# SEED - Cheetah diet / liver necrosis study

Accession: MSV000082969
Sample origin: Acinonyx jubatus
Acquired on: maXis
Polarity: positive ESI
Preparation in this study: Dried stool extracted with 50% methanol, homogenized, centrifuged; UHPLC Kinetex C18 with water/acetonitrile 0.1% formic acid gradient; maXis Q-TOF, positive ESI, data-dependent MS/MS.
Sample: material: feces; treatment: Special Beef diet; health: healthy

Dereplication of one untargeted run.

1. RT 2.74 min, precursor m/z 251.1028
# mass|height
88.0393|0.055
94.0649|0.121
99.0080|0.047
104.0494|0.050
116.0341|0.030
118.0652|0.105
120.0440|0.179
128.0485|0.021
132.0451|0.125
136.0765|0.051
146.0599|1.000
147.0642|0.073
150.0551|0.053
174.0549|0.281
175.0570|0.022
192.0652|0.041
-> Level 3: C12H14N2O4 | [M+H]+ | CC(=O)NC(CC(=O)c1ccccc1N)C(=O)O or isomer

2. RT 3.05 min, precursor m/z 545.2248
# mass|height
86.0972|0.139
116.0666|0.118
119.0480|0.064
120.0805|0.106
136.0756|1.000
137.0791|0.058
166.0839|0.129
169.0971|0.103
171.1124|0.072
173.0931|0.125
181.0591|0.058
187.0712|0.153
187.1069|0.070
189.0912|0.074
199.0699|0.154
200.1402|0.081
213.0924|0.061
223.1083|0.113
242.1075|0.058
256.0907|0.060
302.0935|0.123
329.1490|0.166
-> C26H33N4O9+; most likely C26H32N4O9 as [M+H]+. No structure assigned. Likely class: Polypeptides.
Candidates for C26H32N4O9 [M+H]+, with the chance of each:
  NC(CCC(=O)O)C(=O)NC(CO)C(=O)NC(Cc1ccc(O)cc1)C(=O)NC(Cc1ccccc1)C(=O)O (in silico), p=0.21
  none of these, p=0.79

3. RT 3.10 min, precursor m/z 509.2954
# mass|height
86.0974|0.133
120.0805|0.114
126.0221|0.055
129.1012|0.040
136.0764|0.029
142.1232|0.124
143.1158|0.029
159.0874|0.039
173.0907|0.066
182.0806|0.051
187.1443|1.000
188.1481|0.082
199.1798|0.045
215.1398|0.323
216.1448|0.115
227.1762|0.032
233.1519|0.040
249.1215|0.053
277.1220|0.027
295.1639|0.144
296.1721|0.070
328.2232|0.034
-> C25H41N4O7+; most likely C25H40N4O7 as [M+H]+. No structure assigned. Likely class: Polypeptides.
Candidates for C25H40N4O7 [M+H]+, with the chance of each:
  CCC(C)C(NC(=O)C(N)C(C)O)C(=O)NC(CC(C)C)C(=O)NC(Cc1ccc(O)cc1)C(=O)O (in silico), p=0.07
  CC(C)CC(NC(=O)C(CC(C)C)NC(=O)C(N)C(C)O)C(=O)NC(Cc1ccc(O)cc1)C(=O)O (in silico), p=0.04
  none of these, p=0.89

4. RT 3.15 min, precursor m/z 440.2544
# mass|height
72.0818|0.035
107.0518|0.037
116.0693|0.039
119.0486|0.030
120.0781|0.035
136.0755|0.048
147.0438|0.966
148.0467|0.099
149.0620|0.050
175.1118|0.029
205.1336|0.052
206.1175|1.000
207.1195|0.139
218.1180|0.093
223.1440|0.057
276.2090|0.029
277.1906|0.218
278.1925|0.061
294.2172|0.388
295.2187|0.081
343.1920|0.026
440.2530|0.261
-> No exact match. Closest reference: Dicoumaroyl Spermidine, O=C(C=Cc1ccc(O)cc1)NCCCCNCCCNC(=O)C=Cc1ccc(O)cc1 ([M+H]+ 438.2387), shifted by +2.0157 (+H2). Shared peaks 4, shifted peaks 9. So [M+H]+ of C25H33N3O4. Reads as two more hydrogens (a reduced form). Treat the relationship as a lead only.

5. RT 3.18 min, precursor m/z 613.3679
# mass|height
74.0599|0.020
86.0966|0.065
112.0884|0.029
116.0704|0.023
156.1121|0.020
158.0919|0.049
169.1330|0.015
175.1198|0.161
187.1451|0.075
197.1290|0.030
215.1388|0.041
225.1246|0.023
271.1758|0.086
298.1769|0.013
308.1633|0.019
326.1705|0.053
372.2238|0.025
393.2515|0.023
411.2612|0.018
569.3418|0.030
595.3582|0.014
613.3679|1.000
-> C27H49N8O8+; most likely C27H48N8O8 as [M+H]+. No structure assigned. Likely class: Polypeptides.

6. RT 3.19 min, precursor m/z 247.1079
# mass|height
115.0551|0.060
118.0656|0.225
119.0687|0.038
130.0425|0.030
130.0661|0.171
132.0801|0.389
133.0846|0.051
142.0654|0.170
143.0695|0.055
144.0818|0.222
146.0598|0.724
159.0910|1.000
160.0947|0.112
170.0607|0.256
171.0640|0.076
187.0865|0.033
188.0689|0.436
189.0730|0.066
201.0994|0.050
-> C13H14N2O3, seen as [M+H]+. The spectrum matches N-Acetyltryptophan, CC(O)=NC(Cc1c[nH]c2ccccc12)C(=O)O (MSI level 2). (Carboxylic acids and derivatives)

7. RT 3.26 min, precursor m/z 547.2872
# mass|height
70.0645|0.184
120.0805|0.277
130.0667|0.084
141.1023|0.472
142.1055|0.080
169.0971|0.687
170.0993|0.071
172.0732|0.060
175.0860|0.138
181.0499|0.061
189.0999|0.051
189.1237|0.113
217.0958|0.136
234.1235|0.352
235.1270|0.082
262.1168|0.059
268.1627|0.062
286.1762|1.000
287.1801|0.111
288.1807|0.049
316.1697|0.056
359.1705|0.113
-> C26H39N6O7+; most likely C26H38N6O7 as [M+H]+. No structure assigned. Likely class: Polypeptides.
Candidates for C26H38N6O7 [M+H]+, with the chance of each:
  CC(NC(=O)C1CCCN1C(=O)C(Cc1ccccc1)NC(=O)C(N)CC(N)=O)C(=O)NC(C(=O)O)C(C)C (in silico), p=0.23
  none of these, p=0.77

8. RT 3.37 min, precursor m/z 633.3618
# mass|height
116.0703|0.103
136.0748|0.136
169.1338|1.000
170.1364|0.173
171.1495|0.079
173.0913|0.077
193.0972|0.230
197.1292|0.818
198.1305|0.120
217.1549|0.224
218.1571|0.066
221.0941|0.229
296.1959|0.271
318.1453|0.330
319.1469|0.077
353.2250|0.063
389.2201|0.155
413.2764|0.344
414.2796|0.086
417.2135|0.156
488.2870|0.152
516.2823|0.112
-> C31H49N6O8+; most likely C31H48N6O8 as [M+H]+. No structure assigned. Likely class: Polypeptides.
Candidates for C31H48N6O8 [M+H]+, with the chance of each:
  CC(C)C(NC(=O)C(NC(=O)C(NC(=O)C1CCCN1C(=O)C(Cc1ccc(O)cc1)NC(=O)CN)C(C)C)C(C)C)C(=O)O (in silico), p=0.22
  none of these, p=0.78

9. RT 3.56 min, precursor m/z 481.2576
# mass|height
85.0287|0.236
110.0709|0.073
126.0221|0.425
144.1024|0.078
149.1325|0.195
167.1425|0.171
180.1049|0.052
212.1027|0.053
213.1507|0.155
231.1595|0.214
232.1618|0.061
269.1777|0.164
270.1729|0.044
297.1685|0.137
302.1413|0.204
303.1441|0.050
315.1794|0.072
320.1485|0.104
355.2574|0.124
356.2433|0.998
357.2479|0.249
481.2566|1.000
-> C21H41N2O8S+; most likely C21H40N2O8S as [M+H]+. No structure assigned. Likely class: Fatty Acyls.
Candidates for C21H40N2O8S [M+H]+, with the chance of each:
  C[N+](C)(C)CC(CC(=O)[O-])OC(=O)CCCCCCCCCCC(=O)NCCS(=O)(=O)O (in silico), p=0.22
  none of these, p=0.78

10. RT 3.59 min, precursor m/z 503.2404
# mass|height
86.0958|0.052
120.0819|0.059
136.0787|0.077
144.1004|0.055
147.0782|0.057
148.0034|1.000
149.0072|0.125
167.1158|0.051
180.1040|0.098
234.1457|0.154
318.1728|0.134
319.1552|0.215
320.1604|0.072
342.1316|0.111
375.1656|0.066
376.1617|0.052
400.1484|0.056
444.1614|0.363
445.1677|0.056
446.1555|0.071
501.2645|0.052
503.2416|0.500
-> C21H40N2NaO8S+; most likely C21H40N2O8S as [M+Na]+. No structure assigned. Likely class: Fatty Acyls.
Candidates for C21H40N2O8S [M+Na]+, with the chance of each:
  C[N+](C)(C)CC(CC(=O)[O-])OC(=O)CCCCCCCCCCC(=O)NCCS(=O)(=O)O (in silico), p=0.22
  none of these, p=0.78

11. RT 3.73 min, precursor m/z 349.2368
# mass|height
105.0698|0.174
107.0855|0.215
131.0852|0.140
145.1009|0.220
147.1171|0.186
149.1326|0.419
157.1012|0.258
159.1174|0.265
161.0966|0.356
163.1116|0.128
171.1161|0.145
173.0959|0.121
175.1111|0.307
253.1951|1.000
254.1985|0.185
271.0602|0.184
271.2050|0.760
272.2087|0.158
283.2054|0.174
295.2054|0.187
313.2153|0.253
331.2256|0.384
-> C21H33O4+; most likely C21H32O4 as [M+H]+. No structure assigned. Likely class: Steroids and steroid derivatives.
Candidates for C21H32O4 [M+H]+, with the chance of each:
  CC(=O)C1(O)CCC2C3CCC4CC(O)CCC4(C)C3C(=O)CC21C, p=0.44
  Alfadolone, CC12CC(=O)C3C(CCC4CC(O)CCC43C)C1CCC2C(=O)CO, p=0.30
  CC(=O)C1(O)CCC2C3CC(=O)C4CC(O)CCC4(C)C3CCC21C, p=0.06
  none of these, p=0.20

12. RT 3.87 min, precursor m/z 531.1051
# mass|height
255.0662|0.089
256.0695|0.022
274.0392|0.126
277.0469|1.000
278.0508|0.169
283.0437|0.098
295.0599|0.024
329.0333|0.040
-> The ion is C30H20NaO8+.

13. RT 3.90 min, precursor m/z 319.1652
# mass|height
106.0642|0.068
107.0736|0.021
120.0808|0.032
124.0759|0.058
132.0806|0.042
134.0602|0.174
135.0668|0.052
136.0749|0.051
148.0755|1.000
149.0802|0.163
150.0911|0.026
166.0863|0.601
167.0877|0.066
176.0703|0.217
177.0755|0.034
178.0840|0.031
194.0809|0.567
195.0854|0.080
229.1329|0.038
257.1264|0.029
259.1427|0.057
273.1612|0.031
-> C17H23N2O4+; most likely C17H22N2O4 as [M+H]+. No structure assigned.

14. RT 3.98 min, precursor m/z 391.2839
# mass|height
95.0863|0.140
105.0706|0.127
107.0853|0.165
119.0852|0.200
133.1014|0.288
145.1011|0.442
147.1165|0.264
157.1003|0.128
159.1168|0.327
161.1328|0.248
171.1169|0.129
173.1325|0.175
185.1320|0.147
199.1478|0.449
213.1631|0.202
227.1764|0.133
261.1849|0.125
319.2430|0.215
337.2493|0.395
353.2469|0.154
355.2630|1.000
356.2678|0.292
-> [M+H-H2O]+ of cholic acid (C24H40O5); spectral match. C12CC(O)C3(C)C(C(C)CCC(=O)O)CCC3C1C(O)CC1CC(O)CCC12C Could also be Muricholic acid (CC(CCC(=O)O)C1CCC2C3C(O)C(O)C4CC(O)CCC4(C)C3CCC12C). Belongs to Lipids and lipid-like molecules > Steroids and steroid derivatives.

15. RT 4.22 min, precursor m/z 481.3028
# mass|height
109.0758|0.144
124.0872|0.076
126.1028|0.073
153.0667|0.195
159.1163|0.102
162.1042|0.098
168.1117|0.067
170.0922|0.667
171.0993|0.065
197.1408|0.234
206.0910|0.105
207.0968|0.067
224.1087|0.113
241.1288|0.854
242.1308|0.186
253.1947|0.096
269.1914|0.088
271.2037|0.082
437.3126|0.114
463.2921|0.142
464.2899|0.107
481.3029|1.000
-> C24H41N4O6+; most likely C24H40N4O6 as [M+H]+. No structure assigned. Likely class: Peptidomimetics.
Candidates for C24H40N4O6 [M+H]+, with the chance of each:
  Cn1cncc1CC(NC(=O)CCNC(=O)CCCCCCCCCCCCC(=O)O)C(=O)O (in silico), p=0.25
  none of these, p=0.75

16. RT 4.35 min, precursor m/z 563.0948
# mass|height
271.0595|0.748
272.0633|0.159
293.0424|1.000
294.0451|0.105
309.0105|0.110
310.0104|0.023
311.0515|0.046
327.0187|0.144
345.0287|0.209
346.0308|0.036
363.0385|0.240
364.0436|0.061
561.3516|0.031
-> The ion is C30H20NaO10+. Likely class: Isoflavonoids.

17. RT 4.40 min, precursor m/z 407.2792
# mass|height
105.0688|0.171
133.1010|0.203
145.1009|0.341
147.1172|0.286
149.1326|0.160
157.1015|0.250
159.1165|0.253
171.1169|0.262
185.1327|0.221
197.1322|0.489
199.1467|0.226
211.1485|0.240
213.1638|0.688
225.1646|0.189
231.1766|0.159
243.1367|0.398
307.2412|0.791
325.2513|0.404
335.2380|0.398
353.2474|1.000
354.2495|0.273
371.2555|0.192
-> 3-alpha-7-beta-12-keto, C24H38O5, [M+H]+, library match (level 2). SMILES CC(CCC(=O)O)C1CCC2C3C(O)CC4CC(O)CCC4(C)C3CC(=O)C12C. Class: Lipids and lipid-like molecules > Steroids and steroid derivatives.

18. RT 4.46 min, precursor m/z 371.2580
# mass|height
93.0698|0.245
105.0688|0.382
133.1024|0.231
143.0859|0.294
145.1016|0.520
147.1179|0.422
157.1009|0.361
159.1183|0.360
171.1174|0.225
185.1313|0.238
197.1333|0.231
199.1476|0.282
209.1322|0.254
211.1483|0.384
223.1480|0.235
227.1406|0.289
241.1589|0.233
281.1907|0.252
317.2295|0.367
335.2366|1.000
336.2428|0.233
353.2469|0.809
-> The ion is C24H35O3+. Possibly formed in the source.

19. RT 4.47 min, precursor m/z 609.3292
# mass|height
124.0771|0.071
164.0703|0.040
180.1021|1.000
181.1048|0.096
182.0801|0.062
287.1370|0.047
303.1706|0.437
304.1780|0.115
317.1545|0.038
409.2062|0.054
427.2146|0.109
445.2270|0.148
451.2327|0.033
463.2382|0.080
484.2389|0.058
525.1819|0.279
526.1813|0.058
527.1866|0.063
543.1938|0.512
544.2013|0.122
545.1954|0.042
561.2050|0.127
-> C33H45N4O7+; most likely C33H44N4O7 as [M+H]+. No structure assigned. Likely class: Tetrapyrroles and derivatives.
Candidates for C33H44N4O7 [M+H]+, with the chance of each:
  CCC1=C(C)C(Cc2[nH]c(Cc3[nH]c(CC4NC(=O)C(C)=C4CCO)c(C)c3CCC(=O)O)c(CCC(=O)O)c2C)NC1=O, p=0.23
  CC=C1C(=O)NC(Cc2[nH]c(Cc3[nH]c(=CC4NC(=O)C(C)C4CC)c(=CO)c3CCC(=O)O)c(CCC(=O)O)c2C)C1C, p=0.06
  CCC1C(=O)NC(Cc2[nH]c(Cc3[nH]c(C=C4NC(=O)C(C)C4CC)c(C)c3CCC(=O)O)c(CCC(=O)O)c2C)C1=CO, p=0.05
  none of these, p=0.66

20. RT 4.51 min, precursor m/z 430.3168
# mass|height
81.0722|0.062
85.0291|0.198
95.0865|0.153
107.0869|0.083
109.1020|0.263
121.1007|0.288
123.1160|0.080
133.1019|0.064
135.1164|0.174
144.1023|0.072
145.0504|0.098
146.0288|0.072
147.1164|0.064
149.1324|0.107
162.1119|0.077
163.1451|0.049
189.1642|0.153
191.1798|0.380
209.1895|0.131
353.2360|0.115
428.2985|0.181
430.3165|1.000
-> Level 3: CAR 16:1;O2 | C23H43NO6 | [M+H]+.

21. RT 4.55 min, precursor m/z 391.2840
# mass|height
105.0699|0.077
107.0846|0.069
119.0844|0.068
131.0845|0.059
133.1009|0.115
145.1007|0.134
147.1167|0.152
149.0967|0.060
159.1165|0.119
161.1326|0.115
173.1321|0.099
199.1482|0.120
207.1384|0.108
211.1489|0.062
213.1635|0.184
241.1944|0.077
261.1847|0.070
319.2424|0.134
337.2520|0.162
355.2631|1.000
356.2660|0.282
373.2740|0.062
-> cholic acid, C24H40O5, [M+H-H2O]+, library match (level 2). SMILES CC(CCC(=O)O)C1CCC2C3C(O)CC4CC(O)CCC4(C)C3CC(O)C12C Could also be Muricholic acid (CC(CCC(=O)O)C1CCC2C3C(O)C(O)C4CC(O)CCC4(C)C3CCC12C). Belongs to Steroids and steroid derivatives.

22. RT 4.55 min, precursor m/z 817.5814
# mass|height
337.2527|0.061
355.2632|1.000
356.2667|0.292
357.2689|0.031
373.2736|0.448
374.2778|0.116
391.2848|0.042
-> The ion is C48H81O10+. Likely class: Steroids and steroid derivatives.
Candidates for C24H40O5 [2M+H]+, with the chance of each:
  cholic acid, CC(CCC(=O)O)C1CCC2C3C(O)CC4CC(O)CCC4(C)C3CC(O)C12C, p=0.30
  none of these, p=0.70

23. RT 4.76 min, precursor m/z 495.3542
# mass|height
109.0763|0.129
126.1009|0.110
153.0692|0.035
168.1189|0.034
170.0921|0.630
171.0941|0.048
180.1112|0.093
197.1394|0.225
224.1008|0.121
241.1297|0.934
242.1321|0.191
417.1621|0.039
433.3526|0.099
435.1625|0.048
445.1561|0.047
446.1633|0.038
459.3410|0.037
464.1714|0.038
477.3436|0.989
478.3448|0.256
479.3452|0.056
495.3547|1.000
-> C26H47N4O5+; most likely C26H46N4O5 as [M+H]+. No structure assigned.
Candidates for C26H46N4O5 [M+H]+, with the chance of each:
  CCCCCCCCCCCCCC(O)CC(=O)NCCC(=O)NC(Cc1cncn1C)C(=O)O (in silico), p=0.06
  Cn1cncc1CC(NC(=O)CCNC(=O)CCCCCCCCCCCCCCCO)C(=O)O (in silico), p=0.04
  none of these, p=0.90

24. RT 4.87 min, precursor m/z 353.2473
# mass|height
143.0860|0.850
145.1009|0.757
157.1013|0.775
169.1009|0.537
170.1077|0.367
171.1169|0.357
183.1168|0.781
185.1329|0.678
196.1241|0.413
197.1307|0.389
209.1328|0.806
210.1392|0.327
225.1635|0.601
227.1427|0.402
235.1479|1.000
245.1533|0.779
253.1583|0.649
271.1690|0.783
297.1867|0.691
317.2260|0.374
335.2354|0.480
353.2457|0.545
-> The ion is C24H33O2+. Likely class: Steroids and steroid derivatives. Possibly formed in the source.

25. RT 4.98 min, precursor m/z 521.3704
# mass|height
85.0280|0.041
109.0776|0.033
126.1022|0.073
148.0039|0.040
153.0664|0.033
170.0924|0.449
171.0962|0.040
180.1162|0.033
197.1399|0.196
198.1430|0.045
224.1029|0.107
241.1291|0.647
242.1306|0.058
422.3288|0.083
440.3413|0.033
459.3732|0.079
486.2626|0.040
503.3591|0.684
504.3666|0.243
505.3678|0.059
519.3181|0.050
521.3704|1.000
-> C28H49N4O5+; most likely C28H48N4O5 as [M+H]+. No structure assigned.
Candidates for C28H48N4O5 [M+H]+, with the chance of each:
  CCCCCCC(O)CC=CCCCCCCCC(=O)NCCC(=O)NC(Cc1cncn1C)C(=O)O (in silico), p=0.14
  none of these, p=0.86
